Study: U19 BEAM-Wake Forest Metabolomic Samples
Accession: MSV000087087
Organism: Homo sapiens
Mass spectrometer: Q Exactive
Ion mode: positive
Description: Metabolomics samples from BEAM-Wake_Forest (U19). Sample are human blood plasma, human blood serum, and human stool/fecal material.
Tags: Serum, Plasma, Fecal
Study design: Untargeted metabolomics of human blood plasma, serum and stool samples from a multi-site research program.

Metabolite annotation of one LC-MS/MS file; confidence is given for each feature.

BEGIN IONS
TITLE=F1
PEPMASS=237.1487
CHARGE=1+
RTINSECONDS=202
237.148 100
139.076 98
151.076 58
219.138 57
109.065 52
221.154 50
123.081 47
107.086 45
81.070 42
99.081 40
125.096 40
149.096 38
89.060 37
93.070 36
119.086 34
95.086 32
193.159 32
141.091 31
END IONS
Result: Precursor ion composition C14H21O3+; no structure assigned.
Assigned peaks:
- 81.070 C6H9+
- 93.070 C7H9+
- 95.086 C7H11+
- 99.081 C6H11O+
- 107.086 C8H11+
- 109.065 C7H9O+
- 119.086 C9H11+
- 123.081 C8H11O+
- 125.096 C8H13O+
- 139.076 C8H11O2+
- 141.091 C8H13O2+
- 149.096 C10H13O+
- 151.076 C9H11O2+
- 193.159 C13H21O+
- 219.138 C14H19O2+
- 237.148 C14H21O3+ (precursor)

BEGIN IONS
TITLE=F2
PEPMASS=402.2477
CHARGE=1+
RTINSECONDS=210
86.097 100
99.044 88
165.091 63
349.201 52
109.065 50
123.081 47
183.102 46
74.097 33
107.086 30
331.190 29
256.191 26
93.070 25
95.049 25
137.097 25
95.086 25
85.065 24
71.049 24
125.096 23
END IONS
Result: Ion formula C20H36NO7+; adduct and structure open.
Assigned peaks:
- 71.049 C4H7O+
- 85.065 C5H9O+
- 93.070 C7H9+
- 95.049 C6H7O+
- 95.086 C7H11+
- 99.044 C5H7O2+
- 107.086 C8H11+
- 109.065 C7H9O+
- 123.081 C8H11O+
- 125.096 C8H13O+
- 137.097 C9H13O+
- 165.091 C10H13O2+
- 183.102 C10H15O3+
- 256.191 C14H26NO3+
- 331.190 C20H27O4+
- 349.201 C20H29O5+

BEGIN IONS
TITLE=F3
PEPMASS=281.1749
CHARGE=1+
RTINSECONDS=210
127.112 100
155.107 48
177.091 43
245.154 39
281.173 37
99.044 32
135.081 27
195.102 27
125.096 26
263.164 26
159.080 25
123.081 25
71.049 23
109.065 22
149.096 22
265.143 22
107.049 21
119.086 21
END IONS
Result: Ion formula C16H25O4+; adduct and structure open.
Assigned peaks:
- 71.049 C4H7O+
- 99.044 C5H7O2+
- 107.049 C7H7O+
- 109.065 C7H9O+
- 119.086 C9H11+
- 123.081 C8H11O+
- 125.096 C8H13O+
- 127.112 C8H15O+
- 135.081 C9H11O+
- 149.096 C10H13O+
- 155.107 C9H15O2+
- 177.091 C11H13O2+
- 195.102 C11H15O3+
- 245.154 C16H21O2+
- 263.164 C16H23O3+
- 265.143 C15H21O4+
- 281.173 C16H25O4+ (precursor)

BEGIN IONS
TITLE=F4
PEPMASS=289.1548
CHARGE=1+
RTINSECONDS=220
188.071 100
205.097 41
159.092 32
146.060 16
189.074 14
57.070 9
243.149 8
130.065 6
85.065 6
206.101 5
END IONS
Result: Putatively Trp-C5:0 (C16H20N2O3, [M+H]+): c1ccc2[nH]cc(CC(NC(=O)CCCC)C(=O)O)c2c1.
Assigned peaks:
- 57.070 C4H9+
- 85.065 C5H9O+
- 130.065 C9H8N+ indolylmethyl (quinolinium)
- 146.060 C9H8NO+
- 159.092 C10H11N2+ tryptophan immonium
- 188.071 C11H10NO2+
- 205.097 C11H13N2O2+
- 243.149 C15H19N2O+

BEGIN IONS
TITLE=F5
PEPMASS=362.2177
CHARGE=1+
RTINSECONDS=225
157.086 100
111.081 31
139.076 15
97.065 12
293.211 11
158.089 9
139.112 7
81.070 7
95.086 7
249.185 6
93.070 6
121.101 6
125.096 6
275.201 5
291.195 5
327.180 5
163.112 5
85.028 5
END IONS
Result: Likely formula C17H28O7 ([M+NH4]+, ion C17H32NO7+).
Assigned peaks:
- 81.070 C6H9+
- 85.028 C4H5O2+
- 93.070 C7H9+
- 95.086 C7H11+
- 97.065 C6H9O+
- 111.081 C7H11O+
- 121.101 C9H13+
- 125.096 C8H13O+
- 139.076 C8H11O2+
- 139.112 C9H15O+
- 157.086 C8H13O3+
- 163.112 C11H15O+
- 249.185 C16H25O2+
- 327.180 C17H27O6+
Candidates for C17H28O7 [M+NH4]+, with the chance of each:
- Monic acid A, CC(=CC(=O)O)CC1OCC(CC2OC2C(C)C(C)O)C(O)C1O 0.28
- other 0.72

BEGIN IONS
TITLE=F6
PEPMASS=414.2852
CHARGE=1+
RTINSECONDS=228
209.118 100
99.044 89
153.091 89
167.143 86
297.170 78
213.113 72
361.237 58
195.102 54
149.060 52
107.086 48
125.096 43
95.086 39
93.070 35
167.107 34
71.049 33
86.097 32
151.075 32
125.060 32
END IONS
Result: Ion formula C22H40NO6+; adduct and structure open.
Assigned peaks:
- 71.049 C4H7O+
- 93.070 C7H9+
- 95.086 C7H11+
- 99.044 C5H7O2+
- 107.086 C8H11+
- 125.060 C7H9O2+
- 125.096 C8H13O+
- 149.060 C9H9O2+
- 151.075 C9H11O2+
- 153.091 C9H13O2+
- 167.107 C10H15O2+
- 167.143 C11H19O+
- 195.102 C11H15O3+
- 209.118 C12H17O3+
- 213.113 C11H17O4+
- 297.170 C16H25O5+
- 361.237 C22H33O4+

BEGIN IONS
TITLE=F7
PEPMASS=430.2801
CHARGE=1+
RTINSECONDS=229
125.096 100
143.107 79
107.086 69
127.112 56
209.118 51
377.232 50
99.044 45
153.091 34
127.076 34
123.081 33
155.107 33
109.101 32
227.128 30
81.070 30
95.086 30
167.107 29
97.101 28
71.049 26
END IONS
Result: Likely formula C22H36O7 ([M+NH4]+, ion C22H40NO7+).
Assigned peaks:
- 71.049 C4H7O+
- 81.070 C6H9+
- 95.086 C7H11+
- 97.101 C7H13+
- 99.044 C5H7O2+
- 107.086 C8H11+
- 109.101 C8H13+
- 123.081 C8H11O+
- 125.096 C8H13O+
- 127.076 C7H11O2+
- 127.112 C8H15O+
- 143.107 C8H15O2+
- 153.091 C9H13O2+
- 155.107 C9H15O2+
- 167.107 C10H15O2+
- 209.118 C12H17O3+
- 227.128 C12H19O4+
- 377.232 C22H33O5+

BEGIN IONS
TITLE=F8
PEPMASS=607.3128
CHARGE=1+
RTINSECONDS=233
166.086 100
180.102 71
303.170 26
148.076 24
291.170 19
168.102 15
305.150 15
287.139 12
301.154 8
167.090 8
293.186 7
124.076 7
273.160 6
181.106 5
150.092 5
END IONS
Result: Ion formula C33H43N4O7+; adduct and structure open. Class: Tetrapyrroles and derivatives.
Assigned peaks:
- 124.076 C7H10NO+
- 148.076 C9H10NO+
- 150.092 C9H12NO+
- 166.086 C9H12NO2+
- 168.102 C9H14NO2+
- 180.102 C10H14NO2+
- 273.160 C16H21N2O2+
- 287.139 C16H19N2O3+
- 291.170 C16H23N2O3+
- 293.186 C16H25N2O3+
- 301.154 C17H21N2O3+
- 303.170 C17H23N2O3+
- 305.150 C16H21N2O4+

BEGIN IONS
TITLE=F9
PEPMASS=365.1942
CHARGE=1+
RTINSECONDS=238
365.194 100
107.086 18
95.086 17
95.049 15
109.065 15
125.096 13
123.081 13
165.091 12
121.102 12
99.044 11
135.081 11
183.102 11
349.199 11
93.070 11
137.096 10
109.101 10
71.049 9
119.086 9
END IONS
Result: Ion formula C18H30NaO6+; adduct and structure open. This ion alone may not settle the call.
Assigned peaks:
- 71.049 C4H7O+
- 93.070 C7H9+
- 95.049 C6H7O+
- 95.086 C7H11+
- 99.044 C5H7O2+
- 107.086 C8H11+
- 109.065 C7H9O+
- 109.101 C8H13+
- 119.086 C9H11+
- 121.102 C9H13+
- 123.081 C8H11O+
- 125.096 C8H13O+
- 135.081 C9H11O+
- 137.096 C9H13O+
- 165.091 C10H13O2+
- 183.102 C10H15O3+
- 365.194 C18H30NaO6+ (precursor)

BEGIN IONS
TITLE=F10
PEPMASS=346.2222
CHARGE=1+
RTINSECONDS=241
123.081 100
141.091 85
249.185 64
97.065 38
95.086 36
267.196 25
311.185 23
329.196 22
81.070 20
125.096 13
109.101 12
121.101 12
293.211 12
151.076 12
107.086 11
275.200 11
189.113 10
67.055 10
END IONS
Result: Ion formula C17H32NO6+; adduct and structure open.
Assigned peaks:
- 67.055 C5H7+
- 81.070 C6H9+
- 95.086 C7H11+
- 97.065 C6H9O+
- 107.086 C8H11+
- 109.101 C8H13+
- 121.101 C9H13+
- 123.081 C8H11O+
- 125.096 C8H13O+
- 141.091 C8H13O2+
- 151.076 C9H11O2+
- 189.113 C9H17O4+
- 249.185 C16H25O2+
- 267.196 C16H27O3+
- 311.185 C17H27O5+
- 329.196 C17H29O6+

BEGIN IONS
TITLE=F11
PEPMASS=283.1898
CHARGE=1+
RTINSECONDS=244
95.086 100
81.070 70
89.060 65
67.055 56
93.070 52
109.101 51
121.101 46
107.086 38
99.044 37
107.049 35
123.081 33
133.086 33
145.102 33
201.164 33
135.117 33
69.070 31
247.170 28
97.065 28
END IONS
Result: Ion formula C16H27O4+; adduct and structure open.
Assigned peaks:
- 67.055 C5H7+
- 69.070 C5H9+
- 81.070 C6H9+
- 93.070 C7H9+
- 95.086 C7H11+
- 97.065 C6H9O+
- 99.044 C5H7O2+
- 107.049 C7H7O+
- 107.086 C8H11+
- 109.101 C8H13+
- 121.101 C9H13+
- 123.081 C8H11O+
- 135.117 C10H15+
- 145.102 C11H13+
- 201.164 C15H21+
- 247.170 C16H23O2+

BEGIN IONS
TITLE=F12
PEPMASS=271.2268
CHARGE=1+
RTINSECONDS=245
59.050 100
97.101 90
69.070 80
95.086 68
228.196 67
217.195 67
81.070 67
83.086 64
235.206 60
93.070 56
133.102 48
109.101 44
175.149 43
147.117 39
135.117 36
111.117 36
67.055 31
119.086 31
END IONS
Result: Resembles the [M+H]+ spectrum of 16-hydroxypalmitic acid (O=C(O)CCCCCCCCCCCCCCCO, m/z 273.2424); the precursor differs by -H2. Likely C16H30O3, observed as [M+H]+. Treat the relationship as a lead only.
Assigned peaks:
- 67.055 C5H7+
- 69.070 C5H9+
- 81.070 C6H9+
- 83.086 C6H11+
- 93.070 C7H9+
- 95.086 C7H11+
- 97.101 C7H13+
- 109.101 C8H13+
- 111.117 C8H15+
- 119.086 C9H11+
- 133.102 C10H13+
- 135.117 C10H15+
- 147.117 C11H15+
- 175.149 C13H19+
- 217.195 C16H25+
- 235.206 C16H27O+

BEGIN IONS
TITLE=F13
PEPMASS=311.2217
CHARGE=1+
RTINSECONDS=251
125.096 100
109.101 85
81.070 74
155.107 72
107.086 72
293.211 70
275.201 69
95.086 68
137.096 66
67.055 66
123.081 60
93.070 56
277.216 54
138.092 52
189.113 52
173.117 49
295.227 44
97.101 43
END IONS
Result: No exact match. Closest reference: FA 18:2;O ([M+H]+ 297.2424), shifted by +13.9793 (+O -H2). Ion C18H31O4+, neutral C18H30O4. The scaffold is a hypothesis.
Assigned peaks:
- 67.055 C5H7+
- 81.070 C6H9+
- 93.070 C7H9+
- 95.086 C7H11+
- 97.101 C7H13+
- 107.086 C8H11+
- 109.101 C8H13+
- 123.081 C8H11O+
- 125.096 C8H13O+
- 137.096 C9H13O+
- 189.113 C9H17O4+
- 275.201 C18H27O2+
- 293.211 C18H29O3+

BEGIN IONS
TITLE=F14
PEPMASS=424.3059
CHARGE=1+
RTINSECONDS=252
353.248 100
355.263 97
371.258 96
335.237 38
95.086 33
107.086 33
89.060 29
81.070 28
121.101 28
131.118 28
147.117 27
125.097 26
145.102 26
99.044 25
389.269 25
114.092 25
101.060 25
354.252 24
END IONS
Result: Ion formula C24H42NO5+; adduct and structure open.
Assigned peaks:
- 81.070 C6H9+
- 95.086 C7H11+
- 99.044 C5H7O2+
- 101.060 C5H9O2+
- 107.086 C8H11+
- 121.101 C9H13+
- 125.097 C8H13O+
- 145.102 C11H13+
- 147.117 C11H15+
- 335.237 C24H31O+
- 353.248 C24H33O2+
- 371.258 C24H35O3+
- 389.269 C24H37O4+

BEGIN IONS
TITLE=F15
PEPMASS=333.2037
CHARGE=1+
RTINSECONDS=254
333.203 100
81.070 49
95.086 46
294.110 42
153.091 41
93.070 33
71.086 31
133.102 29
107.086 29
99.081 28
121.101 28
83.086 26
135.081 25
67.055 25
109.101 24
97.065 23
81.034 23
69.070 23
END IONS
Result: Ion formula C18H30NaO4+; adduct and structure open. This ion alone may not settle the call.
Assigned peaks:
- 67.055 C5H7+
- 69.070 C5H9+
- 71.086 C5H11+
- 81.034 C5H5O+
- 81.070 C6H9+
- 83.086 C6H11+
- 93.070 C7H9+
- 95.086 C7H11+
- 97.065 C6H9O+
- 99.081 C6H11O+
- 107.086 C8H11+
- 109.101 C8H13+
- 121.101 C9H13+
- 133.102 C10H13+
- 135.081 C9H11O+
- 153.091 C9H13O2+
- 333.203 C18H30NaO4+ (precursor)

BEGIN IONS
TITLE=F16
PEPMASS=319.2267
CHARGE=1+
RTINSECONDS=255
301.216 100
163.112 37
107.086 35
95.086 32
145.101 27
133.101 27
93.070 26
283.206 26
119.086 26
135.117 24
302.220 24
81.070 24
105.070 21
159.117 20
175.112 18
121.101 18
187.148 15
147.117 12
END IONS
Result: Ion formula C20H31O3+; adduct and structure open.
Assigned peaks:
- 81.070 C6H9+
- 93.070 C7H9+
- 95.086 C7H11+
- 105.070 C8H9+
- 107.086 C8H11+
- 119.086 C9H11+
- 121.101 C9H13+
- 133.101 C10H13+
- 135.117 C10H15+
- 145.101 C11H13+
- 147.117 C11H15+
- 159.117 C12H15+
- 163.112 C11H15O+
- 175.112 C12H15O+
- 187.148 C14H19+
- 283.206 C20H27O+
- 301.216 C20H29O2+

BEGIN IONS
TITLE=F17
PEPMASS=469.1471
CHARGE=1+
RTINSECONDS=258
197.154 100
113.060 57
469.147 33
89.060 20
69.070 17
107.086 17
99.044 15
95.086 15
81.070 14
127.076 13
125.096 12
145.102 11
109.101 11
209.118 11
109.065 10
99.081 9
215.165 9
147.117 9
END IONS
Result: Likely formula C23H26O9 ([M+Na]+, ion C23H26NaO9+). Class: Benzene and substituted derivatives. This ion alone may not settle the call.
Assigned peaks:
- 69.070 C5H9+
- 81.070 C6H9+
- 89.060 C4H9O2+
- 95.086 C7H11+
- 99.044 C5H7O2+
- 99.081 C6H11O+
- 107.086 C8H11+
- 109.065 C7H9O+
- 109.101 C8H13+
- 113.060 C6H9O2+
- 125.096 C8H13O+
- 127.076 C7H11O2+
- 145.102 C11H13+
- 147.117 C11H15+
- 197.154 C12H21O2+
- 209.118 C12H17O3+
- 469.147 C23H26NaO9+ (precursor)

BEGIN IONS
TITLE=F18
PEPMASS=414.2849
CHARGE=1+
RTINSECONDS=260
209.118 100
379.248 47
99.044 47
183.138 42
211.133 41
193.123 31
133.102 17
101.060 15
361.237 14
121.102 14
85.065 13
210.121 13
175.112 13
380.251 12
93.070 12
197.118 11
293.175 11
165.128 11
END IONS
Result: Likely formula C22H36O6 ([M+NH4]+, ion C22H40NO6+).
Assigned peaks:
- 85.065 C5H9O+
- 93.070 C7H9+
- 99.044 C5H7O2+
- 101.060 C5H9O2+
- 121.102 C9H13+
- 133.102 C10H13+
- 165.128 C11H17O+
- 175.112 C12H15O+
- 183.138 C11H19O2+
- 193.123 C12H17O2+
- 197.118 C11H17O3+
- 209.118 C12H17O3+
- 211.133 C12H19O3+
- 361.237 C22H33O4+
- 379.248 C22H35O5+

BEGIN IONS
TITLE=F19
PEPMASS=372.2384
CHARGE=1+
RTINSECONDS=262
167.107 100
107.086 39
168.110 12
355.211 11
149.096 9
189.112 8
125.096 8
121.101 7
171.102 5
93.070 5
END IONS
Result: Likely formula C19H30O6 ([M+NH4]+, ion C19H34NO6+).
Assigned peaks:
- 93.070 C7H9+
- 107.086 C8H11+
- 121.101 C9H13+
- 125.096 C8H13O+
- 149.096 C10H13O+
- 167.107 C10H15O2+
- 171.102 C9H15O3+
- 189.112 C9H17O4+
- 355.211 C19H31O6+

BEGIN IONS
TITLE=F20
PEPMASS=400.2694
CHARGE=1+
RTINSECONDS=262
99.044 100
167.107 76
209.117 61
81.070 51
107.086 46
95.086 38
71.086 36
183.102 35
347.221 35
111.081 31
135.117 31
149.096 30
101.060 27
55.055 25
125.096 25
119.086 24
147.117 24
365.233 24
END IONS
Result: Ion formula C21H38NO6+; adduct and structure open.
Assigned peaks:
- 55.055 C4H7+
- 71.086 C5H11+
- 81.070 C6H9+
- 95.086 C7H11+
- 99.044 C5H7O2+
- 101.060 C5H9O2+
- 107.086 C8H11+
- 111.081 C7H11O+
- 119.086 C9H11+
- 125.096 C8H13O+
- 135.117 C10H15+
- 147.117 C11H15+
- 149.096 C10H13O+
- 167.107 C10H15O2+
- 183.102 C10H15O3+
- 209.117 C12H17O3+
- 347.221 C21H31O4+
- 365.233 C21H33O5+

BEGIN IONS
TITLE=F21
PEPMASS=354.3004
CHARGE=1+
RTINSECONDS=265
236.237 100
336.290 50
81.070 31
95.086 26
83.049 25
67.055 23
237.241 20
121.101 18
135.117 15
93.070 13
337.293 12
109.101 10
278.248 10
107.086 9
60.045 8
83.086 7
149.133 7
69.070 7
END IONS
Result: Likely formula C21H39NO3 ([M+H]+, ion C21H40NO3+).
Assigned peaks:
- 60.045 C2H6NO+
- 67.055 C5H7+
- 69.070 C5H9+
- 81.070 C6H9+
- 83.049 C5H7O+
- 83.086 C6H11+
- 93.070 C7H9+
- 95.086 C7H11+
- 107.086 C8H11+
- 109.101 C8H13+
- 121.101 C9H13+
- 135.117 C10H15+
- 149.133 C11H17+
- 236.237 C16H30N+
- 278.248 C18H32NO+
- 336.290 C21H38NO2+

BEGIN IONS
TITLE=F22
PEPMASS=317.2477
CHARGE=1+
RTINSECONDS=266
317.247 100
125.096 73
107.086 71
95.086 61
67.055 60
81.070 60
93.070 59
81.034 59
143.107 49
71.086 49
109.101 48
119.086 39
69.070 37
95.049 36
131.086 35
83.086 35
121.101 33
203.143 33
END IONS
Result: Ion formula C21H33O2+; adduct and structure open.
Assigned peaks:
- 67.055 C5H7+
- 69.070 C5H9+
- 71.086 C5H11+
- 81.034 C5H5O+
- 81.070 C6H9+
- 83.086 C6H11+
- 93.070 C7H9+
- 95.049 C6H7O+
- 95.086 C7H11+
- 107.086 C8H11+
- 109.101 C8H13+
- 119.086 C9H11+
- 121.101 C9H13+
- 125.096 C8H13O+
- 131.086 C10H11+
- 143.107 C8H15O2+
- 203.143 C14H19O+
- 317.247 C21H33O2+ (precursor)

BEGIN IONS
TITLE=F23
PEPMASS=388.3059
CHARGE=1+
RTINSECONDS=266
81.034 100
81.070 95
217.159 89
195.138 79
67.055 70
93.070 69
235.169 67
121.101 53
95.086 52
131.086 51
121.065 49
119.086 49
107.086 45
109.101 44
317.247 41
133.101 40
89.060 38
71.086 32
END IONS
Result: Likely formula C21H38O5 ([M+NH4]+, ion C21H42NO5+). Class: Fatty Acyls.
Assigned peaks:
- 67.055 C5H7+
- 71.086 C5H11+
- 81.034 C5H5O+
- 81.070 C6H9+
- 93.070 C7H9+
- 95.086 C7H11+
- 107.086 C8H11+
- 109.101 C8H13+
- 119.086 C9H11+
- 121.065 C8H9O+
- 121.101 C9H13+
- 131.086 C10H11+
- 133.101 C10H13+
- 195.138 C12H19O2+
- 317.247 C21H33O2+

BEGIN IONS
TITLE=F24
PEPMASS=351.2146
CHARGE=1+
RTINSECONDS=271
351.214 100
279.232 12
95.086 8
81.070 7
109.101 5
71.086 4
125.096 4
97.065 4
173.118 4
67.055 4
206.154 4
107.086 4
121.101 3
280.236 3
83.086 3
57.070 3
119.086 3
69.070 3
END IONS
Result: Likely formula C18H32O5 ([M+Na]+, ion C18H32NaO5+).
Assigned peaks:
- 57.070 C4H9+
- 67.055 C5H7+
- 69.070 C5H9+
- 71.086 C5H11+
- 81.070 C6H9+
- 83.086 C6H11+
- 95.086 C7H11+
- 97.065 C6H9O+
- 107.086 C8H11+
- 109.101 C8H13+
- 119.086 C9H11+
- 121.101 C9H13+
- 125.096 C8H13O+
- 173.118 C9H17O3+
- 351.214 C18H32NaO5+ (precursor)

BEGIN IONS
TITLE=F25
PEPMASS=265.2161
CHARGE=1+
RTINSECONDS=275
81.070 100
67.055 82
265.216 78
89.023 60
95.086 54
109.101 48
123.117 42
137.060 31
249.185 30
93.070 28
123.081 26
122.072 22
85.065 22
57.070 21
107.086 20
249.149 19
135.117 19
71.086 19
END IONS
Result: Ion formula C17H29O2+; adduct and structure open.
Assigned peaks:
- 57.070 C4H9+
- 67.055 C5H7+
- 71.086 C5H11+
- 81.070 C6H9+
- 85.065 C5H9O+
- 93.070 C7H9+
- 95.086 C7H11+
- 107.086 C8H11+
- 109.101 C8H13+
- 123.081 C8H11O+
- 123.117 C9H15+
- 135.117 C10H15+
- 137.060 C8H9O2+
- 249.185 C16H25O2+
- 265.216 C17H29O2+ (precursor)

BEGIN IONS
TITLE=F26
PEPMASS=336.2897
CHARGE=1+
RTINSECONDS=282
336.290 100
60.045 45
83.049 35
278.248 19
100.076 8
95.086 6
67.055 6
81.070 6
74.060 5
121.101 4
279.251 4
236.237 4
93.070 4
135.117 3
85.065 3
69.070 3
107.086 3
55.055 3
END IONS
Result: Ion formula C21H38NO2+; adduct and structure open.
Assigned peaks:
- 55.055 C4H7+
- 60.045 C2H6NO+
- 67.055 C5H7+
- 69.070 C5H9+
- 74.060 C3H8NO+
- 81.070 C6H9+
- 83.049 C5H7O+
- 85.065 C5H9O+
- 93.070 C7H9+
- 95.086 C7H11+
- 100.076 C5H10NO+
- 107.086 C8H11+
- 121.101 C9H13+
- 135.117 C10H15+
- 236.237 C16H30N+
- 278.248 C18H32NO+
- 336.290 C21H38NO2+ (precursor)

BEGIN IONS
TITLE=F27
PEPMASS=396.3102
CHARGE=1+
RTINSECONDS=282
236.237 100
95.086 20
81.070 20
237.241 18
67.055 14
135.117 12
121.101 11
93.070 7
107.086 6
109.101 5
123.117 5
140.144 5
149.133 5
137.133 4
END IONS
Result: Ion formula C23H42NO4+; adduct and structure open. Class: Fatty Acyls.
Assigned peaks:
- 67.055 C5H7+
- 81.070 C6H9+
- 93.070 C7H9+
- 95.086 C7H11+
- 107.086 C8H11+
- 109.101 C8H13+
- 121.101 C9H13+
- 123.117 C9H15+
- 135.117 C10H15+
- 137.133 C10H17+
- 140.144 C9H18N+
- 149.133 C11H17+
- 236.237 C16H30N+

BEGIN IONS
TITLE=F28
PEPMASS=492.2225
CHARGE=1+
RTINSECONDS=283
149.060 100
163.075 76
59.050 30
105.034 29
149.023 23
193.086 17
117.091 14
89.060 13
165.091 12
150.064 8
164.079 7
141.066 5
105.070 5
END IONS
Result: Likely formula C25H30O9 ([M+NH4]+, ion C25H34NO9+). Class: Benzene and substituted derivatives.
Assigned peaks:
- 59.050 C3H7O+
- 89.060 C4H9O2+
- 105.034 C7H5O+
- 105.070 C8H9+
- 117.091 C6H13O2+
- 149.023 C8H5O3+
- 149.060 C9H9O2+
- 163.075 C10H11O2+
- 165.091 C10H13O2+
- 193.086 C11H13O3+

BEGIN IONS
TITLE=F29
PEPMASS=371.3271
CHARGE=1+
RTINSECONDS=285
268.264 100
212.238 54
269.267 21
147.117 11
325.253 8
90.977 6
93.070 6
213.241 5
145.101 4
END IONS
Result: Ion formula C21H43N2O3+; adduct and structure open.
Assigned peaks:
- 93.070 C7H9+
- 145.101 C11H13+
- 147.117 C11H15+
- 212.238 C14H30N+
- 268.264 C17H34NO+
